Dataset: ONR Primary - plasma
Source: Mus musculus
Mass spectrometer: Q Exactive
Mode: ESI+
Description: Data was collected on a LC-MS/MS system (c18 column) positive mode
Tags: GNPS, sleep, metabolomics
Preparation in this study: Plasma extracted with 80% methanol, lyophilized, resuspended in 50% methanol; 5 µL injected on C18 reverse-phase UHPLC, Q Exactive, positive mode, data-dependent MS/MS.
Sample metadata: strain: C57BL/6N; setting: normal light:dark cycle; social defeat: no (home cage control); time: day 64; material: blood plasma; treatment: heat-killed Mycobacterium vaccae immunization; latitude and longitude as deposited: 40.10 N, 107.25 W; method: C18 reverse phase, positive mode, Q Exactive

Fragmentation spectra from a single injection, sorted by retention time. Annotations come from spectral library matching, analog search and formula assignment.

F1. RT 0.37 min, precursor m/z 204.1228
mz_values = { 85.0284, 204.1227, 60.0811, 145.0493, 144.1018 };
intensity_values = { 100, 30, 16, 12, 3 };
[M]+ of Acetylcarnitine (C9H18NO4); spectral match. CC(=O)OC(CC(=O)O)C[N+](C)(C)C

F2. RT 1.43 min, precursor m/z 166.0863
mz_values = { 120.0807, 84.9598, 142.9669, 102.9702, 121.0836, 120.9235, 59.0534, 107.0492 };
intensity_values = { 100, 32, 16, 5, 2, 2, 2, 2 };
Ion C9H12NO2+, likely [M+H]+ of C9H11NO2; structure open.
Candidates for C9H11NO2 [M+H]+, with the chance of each: Phenylalanine, NC(Cc1ccccc1)C(=O)O, p=41%; something else, p=59%

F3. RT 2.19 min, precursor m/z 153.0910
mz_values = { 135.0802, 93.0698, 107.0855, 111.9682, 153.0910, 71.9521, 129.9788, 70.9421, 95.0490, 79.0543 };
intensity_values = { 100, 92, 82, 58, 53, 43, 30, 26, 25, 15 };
The ion is C9H13O2+.

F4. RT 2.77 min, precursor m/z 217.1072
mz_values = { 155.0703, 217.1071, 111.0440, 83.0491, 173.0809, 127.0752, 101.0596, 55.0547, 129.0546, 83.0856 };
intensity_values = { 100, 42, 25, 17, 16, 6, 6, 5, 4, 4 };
Ion C10H17O5+, likely [M+H]+ of C10H16O5; structure open.
Candidates, with the chance of each: Lactone G (AA-DEG), O=C1CCCCC(=O)OCCOCCO1 as [M+H]+, p=30%; bis(2-hydroxyethyl) hexanedioate, O=C(CCCCC(=O)OCCO)OCCO as [M+H-H2O]+, p=14%; something else, p=56%

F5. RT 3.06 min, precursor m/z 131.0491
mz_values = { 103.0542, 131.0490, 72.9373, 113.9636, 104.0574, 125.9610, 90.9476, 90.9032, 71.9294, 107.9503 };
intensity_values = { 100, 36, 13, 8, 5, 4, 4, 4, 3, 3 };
The ion is C9H7O+.
Candidates for C9H8O2 [M+H-H2O]+, with the chance of each: Cinnamic acid, O=C(O)C=Cc1ccccc1, p=14%; something else, p=86%

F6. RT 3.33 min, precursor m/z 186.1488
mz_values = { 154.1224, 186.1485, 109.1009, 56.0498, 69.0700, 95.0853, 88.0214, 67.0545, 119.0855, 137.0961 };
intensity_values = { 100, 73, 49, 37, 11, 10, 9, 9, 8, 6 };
Ion C10H20NO2+, likely [M+H]+ of C10H19NO2; structure open.
Candidates for C10H19NO2 [M+H]+, with the chance of each: methyl 2-[1-(aminomethyl)cyclohexyl]acetate, COC(=O)CC1(CN)CCCCC1, p=50%; something else, p=50%

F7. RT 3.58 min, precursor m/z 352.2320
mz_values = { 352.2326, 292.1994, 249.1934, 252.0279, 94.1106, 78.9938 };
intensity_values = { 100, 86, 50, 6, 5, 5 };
No confident match or formula.

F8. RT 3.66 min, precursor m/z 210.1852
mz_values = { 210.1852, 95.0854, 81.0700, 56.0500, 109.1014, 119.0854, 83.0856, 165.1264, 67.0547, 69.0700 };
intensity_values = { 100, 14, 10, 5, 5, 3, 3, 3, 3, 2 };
The ion is C13H24NO+.

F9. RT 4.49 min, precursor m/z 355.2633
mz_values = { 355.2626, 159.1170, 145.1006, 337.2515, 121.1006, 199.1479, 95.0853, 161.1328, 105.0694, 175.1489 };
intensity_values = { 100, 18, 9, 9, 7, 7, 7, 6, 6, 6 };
The ion is C24H35O2+. Likely class: Steroids and steroid derivatives.

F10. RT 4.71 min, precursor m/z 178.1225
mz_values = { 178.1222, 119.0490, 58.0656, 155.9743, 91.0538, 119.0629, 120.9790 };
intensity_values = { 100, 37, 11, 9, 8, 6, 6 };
The ion is C11H16NO+.
Candidates for C11H16NO [M]+, with the chance of each: (3-formylphenyl)methyl-trimethylazanium, C[N+](C)(C)Cc1cccc(C=O)c1, p=27%; (2-formylphenyl)methyl-trimethylazanium, C[N+](C)(C)Cc1ccccc1C=O, p=27%; trimethyl(phenacyl)azanium, C[N+](C)(C)CC(=O)c1ccccc1, p=16%; (4-formylphenyl)methyl-trimethylazanium, C[N+](C)(C)Cc1ccc(C=O)cc1, p=4%; something else, p=26%

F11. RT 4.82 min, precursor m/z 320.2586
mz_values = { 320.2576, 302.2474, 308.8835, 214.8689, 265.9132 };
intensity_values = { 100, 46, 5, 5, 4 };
The ion is C20H34NO2+.

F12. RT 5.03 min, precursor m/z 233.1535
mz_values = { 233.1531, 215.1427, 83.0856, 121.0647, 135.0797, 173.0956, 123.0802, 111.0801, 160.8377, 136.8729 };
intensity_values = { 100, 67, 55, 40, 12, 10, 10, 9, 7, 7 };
The ion is C15H21O2+.

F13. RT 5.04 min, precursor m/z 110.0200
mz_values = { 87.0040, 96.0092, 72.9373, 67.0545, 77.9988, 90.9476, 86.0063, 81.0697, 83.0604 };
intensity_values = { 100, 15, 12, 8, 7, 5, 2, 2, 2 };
No annotation.

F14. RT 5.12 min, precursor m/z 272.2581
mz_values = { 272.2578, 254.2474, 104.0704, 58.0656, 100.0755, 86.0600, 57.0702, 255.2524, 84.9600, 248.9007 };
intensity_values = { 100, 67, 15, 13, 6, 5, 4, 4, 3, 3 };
Ion C16H34NO2+, likely [M+H]+ of C16H33NO2; structure open.
Candidates for C16H33NO2 [M+H]+, with the chance of each: CCCCCCCCCCCCN1CCOC(O)C1 (in silico), p=11%; something else, p=89%

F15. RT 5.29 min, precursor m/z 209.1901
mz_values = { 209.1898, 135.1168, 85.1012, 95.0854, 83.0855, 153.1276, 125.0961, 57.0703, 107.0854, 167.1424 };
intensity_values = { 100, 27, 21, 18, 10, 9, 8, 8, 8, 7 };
The ion is C14H25O+.

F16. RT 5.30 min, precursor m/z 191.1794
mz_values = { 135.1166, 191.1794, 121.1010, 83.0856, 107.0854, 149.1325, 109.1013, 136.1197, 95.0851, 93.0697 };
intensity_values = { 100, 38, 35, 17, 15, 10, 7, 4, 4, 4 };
The ion is C14H23+.

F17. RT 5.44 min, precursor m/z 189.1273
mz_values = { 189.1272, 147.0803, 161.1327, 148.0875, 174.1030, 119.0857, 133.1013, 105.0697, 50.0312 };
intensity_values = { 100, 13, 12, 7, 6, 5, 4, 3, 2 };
The ion is C13H17O+.

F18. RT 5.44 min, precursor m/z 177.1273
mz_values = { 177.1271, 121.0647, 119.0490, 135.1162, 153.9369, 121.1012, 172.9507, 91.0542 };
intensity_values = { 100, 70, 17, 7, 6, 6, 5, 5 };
The ion is C12H17O+.

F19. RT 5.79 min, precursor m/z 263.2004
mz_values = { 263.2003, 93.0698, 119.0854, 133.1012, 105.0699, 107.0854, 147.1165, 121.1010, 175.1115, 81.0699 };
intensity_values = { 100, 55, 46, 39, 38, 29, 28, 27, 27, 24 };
The ion is C17H27O2+.

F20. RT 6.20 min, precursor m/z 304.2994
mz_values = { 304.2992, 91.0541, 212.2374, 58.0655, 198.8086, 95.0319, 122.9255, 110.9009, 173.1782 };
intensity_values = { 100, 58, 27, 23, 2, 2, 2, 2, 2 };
The ion is C21H38N+. Likely class: Benzene and substituted derivatives.

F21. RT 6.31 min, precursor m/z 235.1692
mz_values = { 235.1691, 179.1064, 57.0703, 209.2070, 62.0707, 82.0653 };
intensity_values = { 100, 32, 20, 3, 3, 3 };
Ion C15H23O2+, likely [M+H]+ of C15H22O2; structure open.
Candidates for C15H22O2 [M+H]+, with the chance of each: 3,5-Ditert-butyl-4-hydroxybenzaldehyde, CC(C)(C)c1cc(C=O)cc(C(C)(C)C)c1O, p=34%; 3,5-Di-tert-butylsalicylaldehyde, CC(C)(C)c1cc(C=O)c(O)c(C(C)(C)C)c1, p=8%; butan-2-yl 4-tert-butylbenzoate, CCC(C)OC(=O)c1ccc(C(C)(C)C)cc1, p=6%; 2-methylpropyl 4-butylbenzoate, CCCCc1ccc(C(=O)OCC(C)C)cc1, p=4%; something else, p=48%

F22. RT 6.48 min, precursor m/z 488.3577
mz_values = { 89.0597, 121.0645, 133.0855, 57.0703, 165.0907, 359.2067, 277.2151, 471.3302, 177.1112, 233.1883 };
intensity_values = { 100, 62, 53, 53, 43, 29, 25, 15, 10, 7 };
The ion is C26H50NO7+.

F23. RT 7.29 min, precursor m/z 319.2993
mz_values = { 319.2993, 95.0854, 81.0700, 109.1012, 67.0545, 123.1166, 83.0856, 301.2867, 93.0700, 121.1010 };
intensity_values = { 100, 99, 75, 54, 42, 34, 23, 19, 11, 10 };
The ion is C22H39O+. Likely class: Fatty Acyls.

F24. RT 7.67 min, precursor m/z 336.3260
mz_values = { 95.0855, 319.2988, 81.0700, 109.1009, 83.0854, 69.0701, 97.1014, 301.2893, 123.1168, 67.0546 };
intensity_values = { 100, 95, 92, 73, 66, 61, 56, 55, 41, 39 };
The ion is C22H42NO+.

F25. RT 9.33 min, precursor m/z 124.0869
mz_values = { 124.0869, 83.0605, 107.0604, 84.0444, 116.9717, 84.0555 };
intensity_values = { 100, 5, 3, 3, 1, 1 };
The ion is C6H10N3+. Likely class: Diazines.

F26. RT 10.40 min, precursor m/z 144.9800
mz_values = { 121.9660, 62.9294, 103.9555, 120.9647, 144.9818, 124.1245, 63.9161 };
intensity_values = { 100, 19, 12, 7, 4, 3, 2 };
No annotation.

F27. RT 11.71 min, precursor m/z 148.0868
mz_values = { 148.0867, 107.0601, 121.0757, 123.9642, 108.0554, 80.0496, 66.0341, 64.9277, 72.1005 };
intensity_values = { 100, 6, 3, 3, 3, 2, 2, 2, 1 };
The ion is C8H10N3+. Possibly formed in the source.

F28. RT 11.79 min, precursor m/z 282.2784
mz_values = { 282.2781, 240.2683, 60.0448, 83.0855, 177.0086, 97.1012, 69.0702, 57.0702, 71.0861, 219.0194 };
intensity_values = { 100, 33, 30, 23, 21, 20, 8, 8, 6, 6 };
The ion is C18H36NO+.
Candidates, with the chance of each: N-[(E)-hexadec-2-enyl]acetamide, CCCCCCCCCCCCCC=CCNC(C)=O as [M+H]+, p=44%; N-[(2S,3R)-3-hydroxyhexadecan-2-yl]acetamide, CCCCCCCCCCCCCC(O)C(C)NC(C)=O as [M+H-H2O]+, p=8%; something else, p=48%

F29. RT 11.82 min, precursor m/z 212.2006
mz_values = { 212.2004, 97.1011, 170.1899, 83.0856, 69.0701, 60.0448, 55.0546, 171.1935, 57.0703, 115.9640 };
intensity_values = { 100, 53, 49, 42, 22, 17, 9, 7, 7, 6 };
The ion is C13H26NO+.
